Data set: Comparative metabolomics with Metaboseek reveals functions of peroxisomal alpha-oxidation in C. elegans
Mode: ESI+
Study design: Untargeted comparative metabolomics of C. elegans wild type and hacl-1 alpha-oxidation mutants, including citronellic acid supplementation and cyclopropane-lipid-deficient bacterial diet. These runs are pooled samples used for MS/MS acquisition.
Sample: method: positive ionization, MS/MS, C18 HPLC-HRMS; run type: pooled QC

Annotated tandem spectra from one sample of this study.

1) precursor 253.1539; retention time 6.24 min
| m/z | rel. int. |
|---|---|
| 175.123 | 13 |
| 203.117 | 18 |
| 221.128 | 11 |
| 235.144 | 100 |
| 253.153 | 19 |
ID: Ion C13H21N2O3+, likely [M+H]+ of C13H20N2O3; structure open.
Peak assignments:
- 175.123: C11H15N2+ loss of C2H6O3
- 203.117: C12H15N2O+ loss of CH6O2
- 221.128: C12H17N2O2+ loss of CH4O
- 235.144: C13H19N2O2+ loss of H2O
- 253.153: C13H21N2O3+ precursor

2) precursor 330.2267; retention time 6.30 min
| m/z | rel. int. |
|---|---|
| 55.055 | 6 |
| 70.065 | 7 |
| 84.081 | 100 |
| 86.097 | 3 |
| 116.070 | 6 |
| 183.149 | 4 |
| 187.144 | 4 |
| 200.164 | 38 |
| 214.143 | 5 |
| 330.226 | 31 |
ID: Composition C17H32NO5+; not identified further.
Peak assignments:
- 55.055: C4H7+
- 70.065: C4H8N+
- 84.081: C5H10N+
- 116.070: C5H10NO2+
- 200.164: C11H22NO2+ loss of C6H10O3
- 214.143: C11H20NO3+ loss of C6H12O2
- 330.226: C17H32NO5+ precursor

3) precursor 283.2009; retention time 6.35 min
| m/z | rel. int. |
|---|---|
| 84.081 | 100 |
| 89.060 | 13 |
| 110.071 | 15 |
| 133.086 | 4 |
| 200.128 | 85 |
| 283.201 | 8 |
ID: Tentative composition C15H27N2O3+.
Peak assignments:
- 84.081: C5H10N+ loss of C10H17NO3
- 200.128: C10H18NO3+ loss of C5H9N
- 283.201: C15H27N2O3+ precursor

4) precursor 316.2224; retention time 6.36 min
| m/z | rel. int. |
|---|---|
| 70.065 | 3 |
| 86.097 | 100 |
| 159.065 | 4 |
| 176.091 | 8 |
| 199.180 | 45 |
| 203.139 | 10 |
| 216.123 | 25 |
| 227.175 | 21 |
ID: Ion C15H30N3O4+, likely [M+H]+ of C15H29N3O4; structure open.
Candidates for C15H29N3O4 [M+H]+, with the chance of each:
- Ile-Ile-Ala, CCC(C)C(N)C(=O)NC(C(=O)NC(C)C(=O)O)C(C)CC 0.09
- Leu-Leu-Ala, CC(C)CC(N)C(=O)NC(CC(C)C)C(=O)NC(C)C(=O)O 0.06
- Ile-Leu-Ala, CCC(C)C(N)C(=O)NC(CC(C)C)C(=O)NC(C)C(=O)O 0.06
- Leu-Ile-Ala, CCC(C)C(NC(=O)C(N)CC(C)C)C(=O)NC(C)C(=O)O 0.05
- none of these 0.74
Peak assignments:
- 86.097: C5H12N+
- 159.065: C7H11O4+ loss of C8H19N3
- 176.091: C7H14NO4+ loss of C8H16N2
- 199.180: C11H23N2O+ loss of C4H7NO3
- 203.139: C9H19N2O3+ loss of C6H11NO
- 216.123: C10H18NO4+ loss of C5H12N2
- 227.175: C12H23N2O2+ loss of C3H7NO2

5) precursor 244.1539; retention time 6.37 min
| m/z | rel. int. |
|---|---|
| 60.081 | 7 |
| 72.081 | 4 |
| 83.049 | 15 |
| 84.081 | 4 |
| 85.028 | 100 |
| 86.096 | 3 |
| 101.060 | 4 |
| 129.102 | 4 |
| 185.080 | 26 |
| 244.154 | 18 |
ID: [M]+ of CAR 5:1, C12H22NO4; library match, given at the level the spectrum supports. Double-bond position and branching are not determined.
Peak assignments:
- 60.081: C3H10N+ loss of C9H12O4
- 83.049: C5H7O+ loss of C7H15NO3
- 85.028: C4H5O2+ loss of C8H17NO2
- 101.060: C5H9O2+ loss of C7H13NO2
- 185.080: C9H13O4+ loss of C3H9N
- 244.154: C12H22NO4+ precursor

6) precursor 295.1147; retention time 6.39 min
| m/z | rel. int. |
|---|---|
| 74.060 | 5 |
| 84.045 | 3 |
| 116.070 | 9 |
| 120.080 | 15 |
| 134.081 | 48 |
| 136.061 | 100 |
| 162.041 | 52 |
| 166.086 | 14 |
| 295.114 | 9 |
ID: Ion C11H15N6O4+, likely [M+H]+ of C11H14N6O4; structure open.
Candidates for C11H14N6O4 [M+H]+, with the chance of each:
- COC(=O)C(NC(=O)Nc1ncnc2nc[nH]c12)C(C)O (in silico) 0.21
- none of these 0.79
Peak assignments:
- 74.060: C3H8NO+
- 116.070: C5H10NO2+ loss of C6H5N5O2
- 120.080: C8H10N+ loss of C3H5N5O4
- 134.081: C5H12NO3+ loss of C6H3N5O
- 136.061: C5H6N5+ loss of C6H9NO4
- 162.041: C6H4N5O+ loss of C5H11NO3
- 295.114: C11H15N6O4+ precursor

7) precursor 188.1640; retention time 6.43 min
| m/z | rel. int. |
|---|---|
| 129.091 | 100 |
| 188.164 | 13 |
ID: Composition C10H22NO2+; not identified further.
Peak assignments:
- 129.091: C7H13O2+ loss of C3H9N
- 188.164: C10H22NO2+ precursor

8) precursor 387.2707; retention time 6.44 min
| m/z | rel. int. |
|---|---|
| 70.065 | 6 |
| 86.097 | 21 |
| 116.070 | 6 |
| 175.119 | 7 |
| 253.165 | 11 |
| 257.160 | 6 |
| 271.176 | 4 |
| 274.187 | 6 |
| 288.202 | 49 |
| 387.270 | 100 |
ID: Ion C17H35N6O4+, likely [M+H]+ of C17H34N6O4; structure open.
Peak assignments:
- 70.065: C4H8N+
- 86.097: C5H12N+
- 116.070: C5H10NO2+
- 175.119: C6H15N4O2+
- 253.165: C12H21N4O2+ loss of C5H14N2O2
- 257.160: C11H21N4O3+ loss of C6H14N2O
- 271.176: C12H23N4O3+ loss of C5H12N2O
- 274.187: C11H24N5O3+ loss of C6H11NO
- 288.202: C12H26N5O3+ loss of C5H9NO
- 387.270: C17H35N6O4+ precursor

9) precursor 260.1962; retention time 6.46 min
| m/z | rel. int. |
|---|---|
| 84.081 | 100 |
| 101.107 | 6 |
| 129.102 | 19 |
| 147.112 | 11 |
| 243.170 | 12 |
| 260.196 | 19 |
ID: Putatively H-Lys-Leu-OH (C12H25N3O3, [M+H]+): CC(C)CC(NC(=O)C(N)CCCCN)C(=O)O Regioisomers cannot be ruled out by MS2.
Peak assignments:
- 84.081: C5H10N+ loss of C7H16N2O3
- 101.107: C5H13N2+ loss of C7H13NO3
- 129.102: C6H13N2O+ loss of C6H13NO2
- 147.112: C6H15N2O2+ loss of C6H11NO
- 243.170: C12H23N2O3+ loss of NH3
- 260.196: C12H26N3O3+ precursor

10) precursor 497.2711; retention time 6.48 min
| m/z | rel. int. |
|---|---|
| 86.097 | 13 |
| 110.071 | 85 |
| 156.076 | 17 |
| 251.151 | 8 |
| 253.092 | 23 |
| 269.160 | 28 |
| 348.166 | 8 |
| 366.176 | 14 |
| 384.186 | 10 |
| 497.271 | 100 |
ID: Ion C22H37N6O7+, likely [M+H]+ of C22H36N6O7; structure open. Likely class: Polypeptides.
Peak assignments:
- 86.097: C5H12N+
- 110.071: C5H8N3+
- 156.076: C6H10N3O2+
- 251.151: C12H19N4O2+
- 253.092: C10H13N4O4+
- 269.160: C12H21N4O3+
- 348.166: C16H22N5O4+ loss of C6H15NO3
- 366.176: C16H24N5O5+ loss of C6H13NO2
- 497.271: C22H37N6O7+ precursor

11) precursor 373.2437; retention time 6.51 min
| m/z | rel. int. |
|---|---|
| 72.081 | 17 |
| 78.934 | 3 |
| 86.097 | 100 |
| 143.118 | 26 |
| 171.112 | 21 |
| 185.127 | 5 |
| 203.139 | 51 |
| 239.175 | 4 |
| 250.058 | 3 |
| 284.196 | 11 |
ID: Ion C17H33N4O5+, likely [M+H]+ of C17H32N4O5; structure open.
Candidates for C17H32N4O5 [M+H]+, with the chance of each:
- CCC(C)C(NC(=O)CN)C(=O)NC(CC(C)C)C(=O)NC(C)C(=O)O 0.07
- CCC(C)C(NC(=O)C(C)NC(=O)C(NC(=O)CN)C(C)CC)C(=O)O (in silico) 0.05
- none of these 0.88
Peak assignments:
- 72.081: C4H10N+
- 86.097: C5H12N+
- 143.118: C7H15N2O+
- 171.112: C8H15N2O2+
- 185.127: C9H17N2O2+ loss of C8H16N2O3
- 203.139: C9H19N2O3+ loss of C8H14N2O2
- 284.196: C14H26N3O3+ loss of C3H7NO2

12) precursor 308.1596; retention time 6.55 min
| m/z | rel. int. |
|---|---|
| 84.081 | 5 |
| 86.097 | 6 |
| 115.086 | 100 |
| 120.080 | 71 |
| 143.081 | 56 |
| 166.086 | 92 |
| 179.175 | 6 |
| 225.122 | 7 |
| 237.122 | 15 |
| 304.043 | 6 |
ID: Ion C15H22N3O4+, likely [M+H]+ of C15H21N3O4; structure open.
Peak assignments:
- 84.081: C5H10N+
- 86.097: C5H12N+
- 115.086: C5H11N2O+ loss of C10H11NO3
- 120.080: C8H10N+ loss of C7H12N2O4
- 143.081: C6H11N2O2+ loss of C9H11NO2
- 166.086: C9H12NO2+ loss of C6H10N2O2
- 225.122: C11H17N2O3+ loss of C4H5NO
- 237.122: C12H17N2O3+ loss of C3H5NO

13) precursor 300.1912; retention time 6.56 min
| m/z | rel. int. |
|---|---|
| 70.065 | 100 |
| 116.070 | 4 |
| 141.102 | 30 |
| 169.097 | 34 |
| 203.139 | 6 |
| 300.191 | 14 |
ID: Ion C14H26N3O4+, likely [M+H]+ of C14H25N3O4; structure open. Likely class: Carboxylic acids and derivatives.
Candidates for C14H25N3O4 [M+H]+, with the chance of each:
- Ala-Ile-Pro, CCC(C)C(NC(=O)C(C)N)C(=O)N1CCCC1C(=O)O 0.20
- Ala-Leu-Pro, CC(C)CC(NC(=O)C(C)N)C(=O)N1CCCC1C(=O)O 0.07
- none of these 0.73
Peak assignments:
- 70.065: C4H8N+
- 141.102: C7H13N2O+ loss of C7H13NO3
- 169.097: C8H13N2O2+ loss of C6H13NO2
- 203.139: C9H19N2O3+ loss of C5H7NO
- 300.191: C14H26N3O4+ precursor

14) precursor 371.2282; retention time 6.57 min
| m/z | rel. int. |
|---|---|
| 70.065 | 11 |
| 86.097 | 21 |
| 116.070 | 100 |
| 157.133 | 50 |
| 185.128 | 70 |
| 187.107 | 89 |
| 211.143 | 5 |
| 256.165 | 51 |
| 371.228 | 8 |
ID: Ion C17H31N4O5+, likely [M+H]+ of C17H30N4O5; structure open.
Candidates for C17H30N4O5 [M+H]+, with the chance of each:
- Ala-Leu-Ala-Pro, CC(C)CC(NC(=O)C(C)N)C(=O)NC(C)C(=O)N1CCCC1C(=O)O 0.15
- none of these 0.85
Peak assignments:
- 70.065: C4H8N+
- 86.097: C5H12N+
- 116.070: C5H10NO2+
- 157.133: C8H17N2O+
- 185.128: C9H17N2O2+ loss of C8H14N2O3
- 187.107: C8H15N2O3+ loss of C9H16N2O2
- 211.143: C11H19N2O2+ loss of C6H12N2O3
- 256.165: C12H22N3O3+ loss of C5H9NO2
- 371.228: C17H31N4O5+ precursor

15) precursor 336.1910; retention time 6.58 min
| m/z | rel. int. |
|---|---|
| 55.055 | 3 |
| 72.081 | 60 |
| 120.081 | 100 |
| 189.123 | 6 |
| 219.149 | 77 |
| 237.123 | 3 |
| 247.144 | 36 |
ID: Ion C17H26N3O4+, likely [M+H]+ of C17H25N3O4; structure open.
Candidates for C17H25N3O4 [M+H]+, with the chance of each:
- Phe-Val-Ala, CC(NC(=O)C(NC(=O)C(N)Cc1ccccc1)C(C)C)C(=O)O 0.45
- Phe-Ala-Val, CC(NC(=O)C(N)Cc1ccccc1)C(=O)NC(C(=O)O)C(C)C 0.08
- none of these 0.47
Peak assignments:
- 72.081: C4H10N+
- 120.081: C8H10N+
- 189.123: C8H17N2O3+ loss of C9H9NO
- 219.149: C13H19N2O+ loss of C4H7NO3
- 247.144: C14H19N2O2+ loss of C3H7NO2

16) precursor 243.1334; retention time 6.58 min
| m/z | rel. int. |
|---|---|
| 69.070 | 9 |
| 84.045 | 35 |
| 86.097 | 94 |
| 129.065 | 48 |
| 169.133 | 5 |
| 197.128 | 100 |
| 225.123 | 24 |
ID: Ion C11H19N2O4+, likely [M+H]+ of C11H18N2O4; structure open. Likely class: Carboxylic acids and derivatives.
Candidates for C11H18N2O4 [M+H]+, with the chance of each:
- 3-(5-butan-2-yl-3,6-dioxopiperazin-2-yl)propanoic acid, CCC(C)C1NC(=O)C(CCC(=O)O)NC1=O 0.04
- PyroglutamylIsoleucine, CCC(C)C(NC(=O)C1CCC(=O)N1)C(=O)O 0.04
- Pyroglutamylleucine, CC(C)CC(NC(=O)C1CCC(=O)N1)C(=O)O 0.04
- none of these 0.88
Peak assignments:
- 69.070: C5H9+ loss of C6H10N2O4
- 84.045: C4H6NO+ loss of C7H13NO3
- 86.097: C5H12N+ loss of C6H7NO4
- 129.065: C5H9N2O2+ loss of C6H10O2
- 169.133: C9H17N2O+ loss of C2H2O3
- 197.128: C10H17N2O2+ loss of CH2O2
- 225.123: C11H17N2O3+ loss of H2O

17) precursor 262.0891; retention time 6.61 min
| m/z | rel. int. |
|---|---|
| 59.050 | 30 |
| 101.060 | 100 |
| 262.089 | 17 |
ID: Composition C14H16NO2S+; not identified further.
Peak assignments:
- 59.050: C3H7O+
- 101.060: C5H9O2+ loss of C9H7NS
- 262.089: C14H16NO2S+ precursor

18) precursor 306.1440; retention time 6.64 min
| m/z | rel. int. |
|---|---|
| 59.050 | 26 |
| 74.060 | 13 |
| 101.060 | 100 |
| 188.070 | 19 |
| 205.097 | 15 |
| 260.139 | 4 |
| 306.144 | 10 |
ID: Ion C15H20N3O4+, likely [M+H]+ of C15H19N3O4; structure open.
Peak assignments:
- 59.050: C3H7O+
- 74.060: C3H8NO+
- 101.060: C5H9O2+
- 188.070: C11H10NO2+ loss of C4H10N2O2
- 205.097: C11H13N2O2+ loss of C4H7NO2
- 306.144: C15H20N3O4+ precursor

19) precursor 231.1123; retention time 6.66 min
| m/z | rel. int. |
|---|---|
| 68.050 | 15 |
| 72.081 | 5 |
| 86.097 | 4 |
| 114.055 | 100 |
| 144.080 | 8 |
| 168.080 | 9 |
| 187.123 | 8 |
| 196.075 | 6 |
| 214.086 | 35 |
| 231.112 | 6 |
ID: Ion C13H15N2O2+, likely [M+H]+ of C13H14N2O2; structure open.
Peak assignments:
- 68.050: C4H6N+ loss of C9H9NO2
- 72.081: C4H10N+ loss of C9H5NO2
- 114.055: C5H8NO2+ loss of C8H7N
- 144.080: C10H10N+ loss of C3H5NO2
- 168.080: C12H10N+ loss of CH5NO2
- 187.123: C12H15N2+ loss of CO2
- 196.075: C13H10NO+ loss of H2O + NH3
- 214.086: C13H12NO2+ loss of NH3
- 231.112: C13H15N2O2+ precursor

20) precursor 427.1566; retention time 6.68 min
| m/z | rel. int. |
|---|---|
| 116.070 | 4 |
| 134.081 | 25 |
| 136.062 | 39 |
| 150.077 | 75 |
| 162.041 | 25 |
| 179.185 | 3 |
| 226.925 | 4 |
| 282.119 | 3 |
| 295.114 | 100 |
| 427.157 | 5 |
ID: Ion C16H23N6O8+, likely [M+H]+ of C16H22N6O8; structure open. Likely class: Purine nucleosides.
Candidates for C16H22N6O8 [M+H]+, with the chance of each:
- COC(=O)C(NC(=O)Nc1ncnc2c1ncn2C1OC(CO)C(O)C1O)C(C)O (in silico) 0.15
- CCC(O)C(NC(=O)Nc1ncnc2c1ncn2C1OC(CO)C(O)C1O)C(=O)O 0.06
- CC(O)C(C(=O)O)N(C)C(=O)Nc1ncnc2c1ncn2C1OC(CO)C(O)C1O (in silico) 0.03
- none of these 0.76
Peak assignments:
- 116.070: C5H10NO2+
- 134.081: C5H12NO3+
- 136.062: C5H6N5+
- 150.077: C6H8N5+
- 162.041: C6H4N5O+
- 295.114: C11H15N6O4+ loss of C5H8O4
- 427.157: C16H23N6O8+ precursor

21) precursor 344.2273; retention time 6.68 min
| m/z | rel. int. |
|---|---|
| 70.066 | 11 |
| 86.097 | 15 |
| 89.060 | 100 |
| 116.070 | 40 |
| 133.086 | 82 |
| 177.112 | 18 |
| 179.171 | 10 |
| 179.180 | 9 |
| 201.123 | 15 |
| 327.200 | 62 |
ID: Composition C14H34NO8+; not identified further. Likely class: Organooxygen compounds.
Peak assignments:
- 89.060: C4H9O2+
- 133.086: C6H13O3+
- 177.112: C8H17O4+ loss of C6H17NO4
- 179.180: C13H23+ loss of CH11NO8
- 327.200: C14H31O8+ loss of NH3

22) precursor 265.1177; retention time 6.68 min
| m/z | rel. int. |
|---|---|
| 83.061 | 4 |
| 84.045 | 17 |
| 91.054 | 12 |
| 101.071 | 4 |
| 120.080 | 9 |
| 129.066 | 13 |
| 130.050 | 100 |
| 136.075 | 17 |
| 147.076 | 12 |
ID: Level 2: Phenylacetylglutamine | C13H16N2O4 | [M+H]+ | O=C(Cc1ccccc1)NC(CCC(N)=O)C(=O)O Isomers are not excluded.
Peak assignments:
- 83.061: C4H7N2+ loss of C9H10O4
- 84.045: C4H6NO+ loss of C9H11NO3
- 91.054: C7H7+ benzyl/tropylium
- 101.071: C4H9N2O+ loss of C9H8O3
- 129.066: C5H9N2O2+ loss of C8H8O2
- 130.050: C5H8NO3+ loss of C8H9NO
- 136.075: C8H10NO+ loss of C5H7NO3
- 147.076: C5H11N2O3+ loss of C8H6O

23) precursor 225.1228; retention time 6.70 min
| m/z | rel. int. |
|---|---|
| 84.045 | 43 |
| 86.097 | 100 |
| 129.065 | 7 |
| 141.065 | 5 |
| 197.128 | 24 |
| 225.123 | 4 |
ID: Composition C11H17N2O3+; not identified further. Likely class: Carboxylic acids and derivatives.
Peak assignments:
- 84.045: C4H6NO+ loss of C7H11NO2
- 86.097: C5H12N+ loss of C6H5NO3
- 129.065: C5H9N2O2+ loss of C6H8O
- 141.065: C6H9N2O2+ loss of C5H8O
- 197.128: C10H17N2O2+ loss of CO
- 225.123: C11H17N2O3+ precursor

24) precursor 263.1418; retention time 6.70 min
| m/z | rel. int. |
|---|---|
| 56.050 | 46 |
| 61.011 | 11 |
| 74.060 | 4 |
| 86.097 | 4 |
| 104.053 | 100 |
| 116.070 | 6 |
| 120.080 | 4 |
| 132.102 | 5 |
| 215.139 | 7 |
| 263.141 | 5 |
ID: Ion C11H23N2O3S+, likely [M+H]+ of C11H22N2O3S; structure open.
Candidates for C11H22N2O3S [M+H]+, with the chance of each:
- methionylisoleucine, CCC(C)C(NC(=O)C(N)CCSC)C(=O)O 0.42
- Met-Leu, CSCCC(N)C(=O)NC(CC(C)C)C(=O)O 0.17
- none of these 0.41
Peak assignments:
- 56.050: C3H6N+
- 61.011: C2H5S+
- 86.097: C5H12N+ loss of C6H11NO3S
- 104.053: C4H10NS+ loss of C7H13NO3
- 116.070: C5H10NO2+ loss of C6H13NOS
- 120.080: C8H10N+ loss of C3H13NO3S
- 132.102: C6H14NO2+ loss of C5H9NOS
- 215.139: C10H19N2O3+ loss of CH4S
- 263.141: C11H23N2O3S+ precursor

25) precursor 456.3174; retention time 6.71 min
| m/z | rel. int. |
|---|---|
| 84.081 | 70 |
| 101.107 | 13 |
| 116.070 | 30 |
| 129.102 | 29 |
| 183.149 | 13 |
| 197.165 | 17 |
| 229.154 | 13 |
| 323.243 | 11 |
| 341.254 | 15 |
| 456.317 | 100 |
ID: Ion C22H42N5O5+, likely [M+H]+ of C22H41N5O5; structure open.
Candidates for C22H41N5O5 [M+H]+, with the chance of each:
- CC(C)CC(NC(=O)C(NC(=O)C(N)CCCCN)C(C)C)C(=O)N1CCCC1C(=O)O (in silico) 0.07
- CCC(C)C(NC(=O)C(NC(=O)C(N)CCCCN)C(C)C)C(=O)N1CCCC1C(=O)O (in silico) 0.06
- none of these 0.87
Peak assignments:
- 84.081: C5H10N+
- 101.107: C5H13N2+
- 116.070: C5H10NO2+
- 129.102: C6H13N2O+
- 183.149: C10H19N2O+
- 197.165: C11H21N2O+
- 229.154: C11H21N2O3+
- 323.243: C17H31N4O2+ loss of C5H11NO3
- 341.254: C17H33N4O3+ loss of C5H9NO2
- 456.317: C22H42N5O5+ precursor

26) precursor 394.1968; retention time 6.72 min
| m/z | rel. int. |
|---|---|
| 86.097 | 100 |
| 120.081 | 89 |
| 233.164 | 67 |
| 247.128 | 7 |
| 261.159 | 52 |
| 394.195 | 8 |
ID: Ion C19H28N3O6+, likely [M+H]+ of C19H27N3O6; structure open.
Candidates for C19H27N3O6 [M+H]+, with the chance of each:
- Ile-Phe-Asp, CCC(C)C(N)C(=O)NC(Cc1ccccc1)C(=O)NC(CC(=O)O)C(=O)O 0.51
- Leu-Phe-Asp, CC(C)CC(N)C(=O)NC(Cc1ccccc1)C(=O)NC(CC(=O)O)C(=O)O 0.09
- none of these 0.40
Peak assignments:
- 86.097: C5H12N+
- 120.081: C8H10N+
- 233.164: C14H21N2O+ loss of C5H7NO5
- 247.128: C10H19N2O5+ loss of C9H9NO
- 261.159: C15H21N2O2+ loss of C4H7NO4
- 394.195: C19H28N3O6+ precursor

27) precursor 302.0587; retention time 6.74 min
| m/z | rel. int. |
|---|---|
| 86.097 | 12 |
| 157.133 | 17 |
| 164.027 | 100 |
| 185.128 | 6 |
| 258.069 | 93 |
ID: Ion C14H12N3O3S+, likely [M+H]+ of C14H11N3O3S; structure open.
Peak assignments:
- 164.027: C7H6N3S+ loss of C7H6O3
- 258.069: C13H12N3OS+ loss of CO2

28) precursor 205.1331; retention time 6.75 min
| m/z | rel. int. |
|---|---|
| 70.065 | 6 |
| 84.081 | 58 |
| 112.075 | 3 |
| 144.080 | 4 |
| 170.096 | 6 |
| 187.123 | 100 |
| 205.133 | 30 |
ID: Ion C12H17N2O+, likely [M+H]+ of C12H16N2O; structure open.
Candidates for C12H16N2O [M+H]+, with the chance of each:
- (2-aminophenyl)-piperidin-2-ylmethanone, Nc1ccccc1C(=O)C1CCCCN1 0.19
- none of these 0.81
Peak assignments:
- 70.065: C4H8N+ loss of C8H9NO
- 84.081: C5H10N+ loss of C7H7NO
- 170.096: C12H12N+ loss of H2O + NH3
- 187.123: C12H15N2+ loss of H2O
- 205.133: C12H17N2O+ precursor

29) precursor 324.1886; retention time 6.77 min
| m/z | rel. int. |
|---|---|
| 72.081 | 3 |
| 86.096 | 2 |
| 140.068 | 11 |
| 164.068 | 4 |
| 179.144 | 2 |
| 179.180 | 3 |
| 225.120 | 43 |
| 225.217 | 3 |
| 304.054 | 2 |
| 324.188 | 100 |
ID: Ion C14H27N3NaO4+, likely [M+Na]+ of C14H27N3O4; structure open.
Candidates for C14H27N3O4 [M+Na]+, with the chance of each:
- Leu-Ala-Val, CC(C)CC(N)C(=O)NC(C)C(=O)NC(C(=O)O)C(C)C 0.08
- Ile-Ala-Val, CCC(C)C(N)C(=O)NC(C)C(=O)NC(C(=O)O)C(C)C 0.07
- Ala-Leu-Val, CC(C)CC(NC(=O)C(C)N)C(=O)NC(C(=O)O)C(C)C 0.06
- Ala-Ile-Val, CCC(C)C(NC(=O)C(C)N)C(=O)NC(C(=O)O)C(C)C 0.05
- none of these 0.74
Peak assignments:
- 72.081: C4H10N+
- 86.096: C5H12N+
- 140.068: C5H11NNaO2+ loss of C9H16N2O2
- 164.068: C7H11NNaO2+ loss of C7H16N2O2
- 179.180: C13H23+ loss of CH4N3NaO4
- 225.120: C9H18N2NaO3+ loss of C5H9NO
- 324.188: C14H27N3NaO4+ precursor

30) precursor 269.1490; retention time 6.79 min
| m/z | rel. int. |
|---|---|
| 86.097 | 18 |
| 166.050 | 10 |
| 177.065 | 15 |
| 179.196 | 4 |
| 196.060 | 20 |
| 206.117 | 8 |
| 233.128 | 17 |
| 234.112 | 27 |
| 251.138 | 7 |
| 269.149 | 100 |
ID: Composition C13H21N2O4+; not identified further.
Peak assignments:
- 86.097: C5H12N+ loss of C8H9NO4
- 166.050: C8H8NO3+ loss of C5H13NO
- 196.060: C9H10NO4+ loss of C4H11N
- 206.117: C12H16NO2+ loss of CH5NO2
- 233.128: C13H17N2O2+ loss of 2 H2O
- 234.112: C13H16NO3+ loss of H2O + NH3
- 251.138: C13H19N2O3+ loss of H2O
- 269.149: C13H21N2O4+ precursor

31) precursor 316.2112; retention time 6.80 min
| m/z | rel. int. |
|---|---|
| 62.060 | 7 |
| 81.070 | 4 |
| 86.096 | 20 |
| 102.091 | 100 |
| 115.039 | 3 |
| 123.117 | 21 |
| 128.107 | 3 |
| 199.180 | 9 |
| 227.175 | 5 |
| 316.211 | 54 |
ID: Ion C16H30NO5+, likely [M+H]+ of C16H29NO5; structure open.
Candidates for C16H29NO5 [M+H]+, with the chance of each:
- COC(=O)CCC(=O)OCCN1C(C)(C)CC(O)CC1(C)C 0.10
- CC1(C)CC(OC(=O)CCCC(=O)O)CC(C)(C)N1CCO (in silico) 0.04
- COC(=O)CCC(=O)OC1CC(C)(C)N(CCO)C(C)(C)C1 (in silico) 0.04
- none of these 0.82
Peak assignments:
- 62.060: C2H8NO+
- 81.070: C6H9+
- 86.096: C5H12N+
- 102.091: C5H12NO+
- 123.117: C9H15+ loss of C7H15NO5
- 316.211: C16H30NO5+ precursor

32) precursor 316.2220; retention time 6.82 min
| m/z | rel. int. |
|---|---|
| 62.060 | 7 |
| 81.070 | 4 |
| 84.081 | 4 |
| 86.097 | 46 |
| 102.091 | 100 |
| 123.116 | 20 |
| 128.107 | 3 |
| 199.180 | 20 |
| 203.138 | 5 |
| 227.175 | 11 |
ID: Ion C15H30N3O4+, likely [M+H]+ of C15H29N3O4; structure open.
Peak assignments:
- 62.060: C2H8NO+
- 81.070: C6H9+
- 86.097: C5H12N+
- 102.091: C5H12NO+
- 123.116: C9H15+ loss of C6H15N3O4
- 199.180: C11H23N2O+ loss of C4H7NO3
- 203.138: C9H19N2O3+ loss of C6H11NO
- 227.175: C12H23N2O2+ loss of C3H7NO2

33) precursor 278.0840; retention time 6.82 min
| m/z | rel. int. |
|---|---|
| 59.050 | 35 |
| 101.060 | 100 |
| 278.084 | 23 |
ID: Composition C14H16NO3S+; not identified further.
Peak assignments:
- 59.050: C3H7O+
- 101.060: C5H9O2+ loss of C9H7NOS
- 278.084: C14H16NO3S+ precursor

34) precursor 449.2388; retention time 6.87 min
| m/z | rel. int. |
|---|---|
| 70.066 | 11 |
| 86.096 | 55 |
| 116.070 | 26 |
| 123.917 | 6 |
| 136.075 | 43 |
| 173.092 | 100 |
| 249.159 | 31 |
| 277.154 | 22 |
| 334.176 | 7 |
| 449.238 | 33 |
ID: Ion C22H33N4O6+, likely [M+H]+ of C22H32N4O6; structure open. Likely class: Polypeptides.
Candidates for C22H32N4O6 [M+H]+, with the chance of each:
- CC(C)CC(NC(=O)C(N)Cc1ccc(O)cc1)C(=O)NCC(=O)N1CCCC1C(=O)O (in silico) 0.07
- CCC(C)C(NC(=O)C(N)Cc1ccc(O)cc1)C(=O)NCC(=O)N1CCCC1C(=O)O (in silico) 0.03
- none of these 0.90
Peak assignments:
- 70.066: C4H8N+
- 86.096: C5H12N+
- 116.070: C5H10NO2+
- 136.075: C8H10NO+
- 173.092: C7H13N2O3+
- 249.159: C14H21N2O2+
- 277.154: C15H21N2O3+ loss of C7H12N2O3
- 334.176: C17H24N3O4+ loss of C5H9NO2
- 449.238: C22H33N4O6+ precursor

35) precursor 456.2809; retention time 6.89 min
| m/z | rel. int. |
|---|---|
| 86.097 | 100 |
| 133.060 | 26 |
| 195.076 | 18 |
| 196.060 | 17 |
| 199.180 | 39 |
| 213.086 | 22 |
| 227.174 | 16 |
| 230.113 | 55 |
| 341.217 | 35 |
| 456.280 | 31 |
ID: Ion C21H38N5O6+, likely [M+H]+ of C21H37N5O6; structure open.
Peak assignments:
- 86.097: C5H12N+
- 133.060: C4H9N2O3+
- 195.076: C9H11N2O3+
- 196.060: C9H10NO4+
- 199.180: C11H23N2O+
- 213.086: C9H13N2O4+
- 227.174: C12H23N2O2+
- 230.113: C9H16N3O4+
- 341.217: C16H29N4O4+ loss of C5H9NO2
- 456.280: C21H38N5O6+ precursor

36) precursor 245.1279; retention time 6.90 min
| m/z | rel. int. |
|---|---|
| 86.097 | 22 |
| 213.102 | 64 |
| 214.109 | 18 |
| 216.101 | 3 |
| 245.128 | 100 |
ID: Tentative composition C14H17N2O2+.
Peak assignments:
- 86.097: C5H12N+ loss of C9H5NO2
- 213.102: C13H13N2O+ loss of CH4O
- 214.109: C13H14N2O+•
- 216.101: C13H14NO2+ loss of CH3N
- 245.128: C14H17N2O2+ precursor

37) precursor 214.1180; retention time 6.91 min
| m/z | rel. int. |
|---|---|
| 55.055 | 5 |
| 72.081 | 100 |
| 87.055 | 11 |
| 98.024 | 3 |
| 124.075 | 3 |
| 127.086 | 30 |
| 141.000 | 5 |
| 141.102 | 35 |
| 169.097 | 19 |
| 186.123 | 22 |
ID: Composition C9H16N3O3+; not identified further.
Peak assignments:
- 55.055: C4H7+ loss of C5H9N3O3
- 72.081: C4H10N+ loss of C5H6N2O3
- 87.055: C3H7N2O+ loss of C6H9NO2
- 127.086: C6H11N2O+ loss of C3H5NO2
- 141.102: C7H13N2O+ loss of C2H3NO2
- 169.097: C8H13N2O2+ loss of CH3NO
- 186.123: C8H16N3O2+ loss of CO

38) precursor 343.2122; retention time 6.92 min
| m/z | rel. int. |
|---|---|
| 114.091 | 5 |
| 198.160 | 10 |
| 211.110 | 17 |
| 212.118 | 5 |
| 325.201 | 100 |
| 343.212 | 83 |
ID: Tentative composition C19H27N4O2+.
Candidates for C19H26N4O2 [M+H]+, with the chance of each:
- CC(=O)NCCCCN1CCCN=C1C(O)c1c[nH]c2ccccc12 (in silico) 0.11
- none of these 0.89
Peak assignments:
- 114.091: C6H12NO+
- 198.160: C10H20N3O+ loss of C9H7NO
- 211.110: C13H13N3+•
- 212.118: C13H14N3+ loss of C6H13NO2
- 325.201: C19H25N4O+ loss of H2O
- 343.212: C19H27N4O2+ precursor
